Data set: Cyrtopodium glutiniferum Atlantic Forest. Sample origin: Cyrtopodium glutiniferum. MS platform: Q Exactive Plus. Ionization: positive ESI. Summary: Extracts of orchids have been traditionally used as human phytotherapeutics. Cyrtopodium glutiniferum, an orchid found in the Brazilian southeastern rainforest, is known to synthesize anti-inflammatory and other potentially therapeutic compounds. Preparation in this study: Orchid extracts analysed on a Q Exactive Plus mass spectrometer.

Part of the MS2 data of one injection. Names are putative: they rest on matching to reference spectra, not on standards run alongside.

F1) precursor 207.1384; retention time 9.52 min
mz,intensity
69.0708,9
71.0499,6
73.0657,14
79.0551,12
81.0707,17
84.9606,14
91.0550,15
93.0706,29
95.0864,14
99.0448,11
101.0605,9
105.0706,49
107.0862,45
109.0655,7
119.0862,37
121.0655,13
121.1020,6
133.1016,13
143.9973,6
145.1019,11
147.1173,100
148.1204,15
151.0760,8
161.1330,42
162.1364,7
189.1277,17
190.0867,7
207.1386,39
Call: The ion is C13H19O2+.

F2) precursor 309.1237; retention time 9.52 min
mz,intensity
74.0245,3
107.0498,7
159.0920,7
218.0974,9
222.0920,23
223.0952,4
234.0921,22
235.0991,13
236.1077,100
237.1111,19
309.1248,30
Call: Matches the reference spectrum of 1-(4-hydroxyphenyl)-2,3,4,9-tetrahydro-1H-beta-carboline-3-carboxylic acid. Formula C18H16N2O3, ion [M+H]+, structure O=C(O)C1Cc2c([nH]c3ccccc23)C(c2ccc(O)cc2)N1.

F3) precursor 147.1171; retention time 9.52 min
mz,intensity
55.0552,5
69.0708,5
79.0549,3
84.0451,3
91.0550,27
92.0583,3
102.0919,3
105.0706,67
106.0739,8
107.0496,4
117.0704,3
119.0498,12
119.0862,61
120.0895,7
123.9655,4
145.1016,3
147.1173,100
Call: The ion is C11H15+.

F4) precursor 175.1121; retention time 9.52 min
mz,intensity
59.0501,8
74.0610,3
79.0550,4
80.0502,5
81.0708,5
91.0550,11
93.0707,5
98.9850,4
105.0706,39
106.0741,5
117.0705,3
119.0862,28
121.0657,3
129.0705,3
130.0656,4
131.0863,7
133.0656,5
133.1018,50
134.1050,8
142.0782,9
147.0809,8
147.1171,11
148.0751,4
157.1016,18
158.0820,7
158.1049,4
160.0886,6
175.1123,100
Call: The ion is C12H15O+.

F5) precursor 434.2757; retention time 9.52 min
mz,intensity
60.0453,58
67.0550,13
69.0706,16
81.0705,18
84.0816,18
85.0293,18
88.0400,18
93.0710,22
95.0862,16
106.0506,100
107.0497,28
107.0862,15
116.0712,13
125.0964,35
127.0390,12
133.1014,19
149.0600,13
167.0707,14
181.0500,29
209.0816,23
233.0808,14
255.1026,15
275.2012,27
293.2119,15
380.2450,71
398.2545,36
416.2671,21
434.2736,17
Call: C21H40NO8+; most likely C21H39NO8 as [M+H]+. No structure assigned.

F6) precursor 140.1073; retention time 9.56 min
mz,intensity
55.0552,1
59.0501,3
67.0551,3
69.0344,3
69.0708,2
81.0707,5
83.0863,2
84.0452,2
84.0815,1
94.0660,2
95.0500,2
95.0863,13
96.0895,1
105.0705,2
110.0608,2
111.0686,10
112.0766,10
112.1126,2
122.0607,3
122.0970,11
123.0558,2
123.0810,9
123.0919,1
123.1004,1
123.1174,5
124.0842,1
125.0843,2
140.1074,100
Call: The ion is C8H14NO+.

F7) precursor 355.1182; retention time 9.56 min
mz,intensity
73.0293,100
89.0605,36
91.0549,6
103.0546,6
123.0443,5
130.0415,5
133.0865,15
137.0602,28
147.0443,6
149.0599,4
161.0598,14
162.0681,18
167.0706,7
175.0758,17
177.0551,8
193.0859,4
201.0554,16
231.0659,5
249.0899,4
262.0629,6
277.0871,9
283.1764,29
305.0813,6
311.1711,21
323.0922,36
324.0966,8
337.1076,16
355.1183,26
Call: The ion is C20H19O6+. Possibly formed in the source.

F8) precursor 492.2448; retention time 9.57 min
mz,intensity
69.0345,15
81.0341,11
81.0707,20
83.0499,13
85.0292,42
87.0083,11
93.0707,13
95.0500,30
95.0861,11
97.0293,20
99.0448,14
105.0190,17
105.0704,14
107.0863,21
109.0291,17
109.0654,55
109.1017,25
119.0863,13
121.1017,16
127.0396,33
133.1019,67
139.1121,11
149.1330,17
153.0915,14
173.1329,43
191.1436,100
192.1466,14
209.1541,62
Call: C22H38NO11+; most likely C22H34O11 as [M+NH4]+. No structure assigned.

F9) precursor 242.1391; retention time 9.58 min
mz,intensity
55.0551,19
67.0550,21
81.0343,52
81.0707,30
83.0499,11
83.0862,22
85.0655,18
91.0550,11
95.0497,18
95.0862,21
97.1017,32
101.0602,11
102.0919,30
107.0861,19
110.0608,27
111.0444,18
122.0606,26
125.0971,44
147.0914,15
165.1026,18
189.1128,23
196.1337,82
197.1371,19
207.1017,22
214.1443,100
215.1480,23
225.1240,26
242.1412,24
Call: The ion is C12H20NO4+.

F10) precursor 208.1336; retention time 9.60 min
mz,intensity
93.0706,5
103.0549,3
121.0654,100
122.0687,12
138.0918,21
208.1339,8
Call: The ion is C12H18NO2+.

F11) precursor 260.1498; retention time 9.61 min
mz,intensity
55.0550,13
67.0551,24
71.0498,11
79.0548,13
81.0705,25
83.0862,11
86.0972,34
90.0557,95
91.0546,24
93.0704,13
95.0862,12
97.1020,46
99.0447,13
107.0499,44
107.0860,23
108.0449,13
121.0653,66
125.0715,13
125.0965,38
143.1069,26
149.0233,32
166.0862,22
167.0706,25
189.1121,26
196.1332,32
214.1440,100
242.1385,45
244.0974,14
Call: C12H22NO5+; most likely C12H21NO5 as [M+H]+. No structure assigned. Likely class: Carboxylic acids and derivatives.
Structure candidates for C12H21NO5 [M+H]+, most likely first: CC(NC(=O)CCCCCCCC(=O)O)C(=O)O (in silico) (0.20) | none of these (0.80)

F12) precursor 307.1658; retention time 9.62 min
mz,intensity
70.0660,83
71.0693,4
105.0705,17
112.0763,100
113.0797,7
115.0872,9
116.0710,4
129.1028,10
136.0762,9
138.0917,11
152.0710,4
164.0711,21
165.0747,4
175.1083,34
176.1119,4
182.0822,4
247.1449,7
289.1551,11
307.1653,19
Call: C16H23N2O4+; most likely C16H22N2O4 as [M+H]+. No structure assigned.
Structure candidates for C16H22N2O4 [M+H]+, most likely first: CC(=O)NCCCC(NC(=O)CCc1ccccc1)C(=O)O (in silico) (0.15) | none of these (0.85)

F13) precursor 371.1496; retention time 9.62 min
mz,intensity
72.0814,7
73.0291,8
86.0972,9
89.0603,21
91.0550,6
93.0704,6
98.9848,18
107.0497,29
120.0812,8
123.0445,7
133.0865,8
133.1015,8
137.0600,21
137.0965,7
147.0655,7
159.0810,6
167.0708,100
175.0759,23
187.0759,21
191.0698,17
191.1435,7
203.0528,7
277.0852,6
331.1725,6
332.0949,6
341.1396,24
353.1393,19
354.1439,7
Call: The ion is C21H23O6+.

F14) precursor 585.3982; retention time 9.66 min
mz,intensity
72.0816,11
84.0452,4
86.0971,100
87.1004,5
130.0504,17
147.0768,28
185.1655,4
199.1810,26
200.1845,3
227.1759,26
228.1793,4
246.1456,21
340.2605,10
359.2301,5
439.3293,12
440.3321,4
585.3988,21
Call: C28H53N6O7+; most likely C28H52N6O7 as [M+H]+. No structure assigned.

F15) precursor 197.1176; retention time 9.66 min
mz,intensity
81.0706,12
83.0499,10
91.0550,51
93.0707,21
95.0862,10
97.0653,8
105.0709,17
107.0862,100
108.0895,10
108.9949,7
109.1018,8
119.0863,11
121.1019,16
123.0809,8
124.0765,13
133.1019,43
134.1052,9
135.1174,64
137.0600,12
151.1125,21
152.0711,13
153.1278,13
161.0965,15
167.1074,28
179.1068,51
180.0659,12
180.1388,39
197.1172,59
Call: [M+H]+ of C11H16O3. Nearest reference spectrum Loliolide, CC1(C)CC(O)CC2(C)OC(=O)C=C12; the fit is partial, so an isomer is as likely.

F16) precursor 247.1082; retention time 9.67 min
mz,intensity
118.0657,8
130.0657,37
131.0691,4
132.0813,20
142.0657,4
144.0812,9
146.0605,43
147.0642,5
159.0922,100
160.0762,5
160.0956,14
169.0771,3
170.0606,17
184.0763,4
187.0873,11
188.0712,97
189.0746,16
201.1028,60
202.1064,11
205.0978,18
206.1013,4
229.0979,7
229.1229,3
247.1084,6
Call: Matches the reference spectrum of N-Acetyltryptophan. Formula C13H14N2O3, ion [M+H]+, structure CC(=O)NC(Cc1c[nH]c2ccccc12)C(=O)O.

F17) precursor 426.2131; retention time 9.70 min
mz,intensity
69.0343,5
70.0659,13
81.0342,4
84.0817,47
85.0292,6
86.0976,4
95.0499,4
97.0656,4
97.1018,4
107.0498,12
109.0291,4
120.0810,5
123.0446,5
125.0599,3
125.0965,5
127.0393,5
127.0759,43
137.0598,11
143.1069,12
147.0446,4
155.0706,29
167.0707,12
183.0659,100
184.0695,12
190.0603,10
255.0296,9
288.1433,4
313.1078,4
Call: The ion is C21H32NO8+.

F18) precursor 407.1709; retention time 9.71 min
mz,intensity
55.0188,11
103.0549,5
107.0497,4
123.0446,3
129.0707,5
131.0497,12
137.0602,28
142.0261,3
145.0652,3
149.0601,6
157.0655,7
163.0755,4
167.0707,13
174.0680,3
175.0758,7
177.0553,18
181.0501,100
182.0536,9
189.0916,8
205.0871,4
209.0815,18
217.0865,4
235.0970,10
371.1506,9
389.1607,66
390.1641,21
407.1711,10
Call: C21H27O8+; most likely C21H26O8 as [M+H]+. No structure assigned. Likely class: Dibenzylbutane lignans.
Structure candidates for C21H26O8 [M+H]+, most likely first: COc1cc(CC(CO)C(CO)C(=O)c2cc(OC)c(O)c(OC)c2)ccc1O (in silico) (0.18) | none of these (0.82)

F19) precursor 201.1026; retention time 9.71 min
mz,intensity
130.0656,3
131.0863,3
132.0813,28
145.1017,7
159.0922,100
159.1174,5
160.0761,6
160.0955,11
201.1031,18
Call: The ion is C12H13N2O+.

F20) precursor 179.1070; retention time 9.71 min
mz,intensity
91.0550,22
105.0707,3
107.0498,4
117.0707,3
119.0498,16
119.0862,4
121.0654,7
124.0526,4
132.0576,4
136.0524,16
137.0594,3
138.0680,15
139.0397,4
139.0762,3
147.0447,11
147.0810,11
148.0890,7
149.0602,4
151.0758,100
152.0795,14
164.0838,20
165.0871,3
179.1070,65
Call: The ion is C11H15O2+. Co-elutes with F15, which gives this ion as a fragment: possibly formed in the source.

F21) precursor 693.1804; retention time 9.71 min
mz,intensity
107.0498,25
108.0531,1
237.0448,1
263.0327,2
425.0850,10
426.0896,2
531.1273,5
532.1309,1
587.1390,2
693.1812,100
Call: Not annotated.

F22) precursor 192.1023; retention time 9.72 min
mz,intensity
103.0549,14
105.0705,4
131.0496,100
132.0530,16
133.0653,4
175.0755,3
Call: The ion is C11H14NO2+.
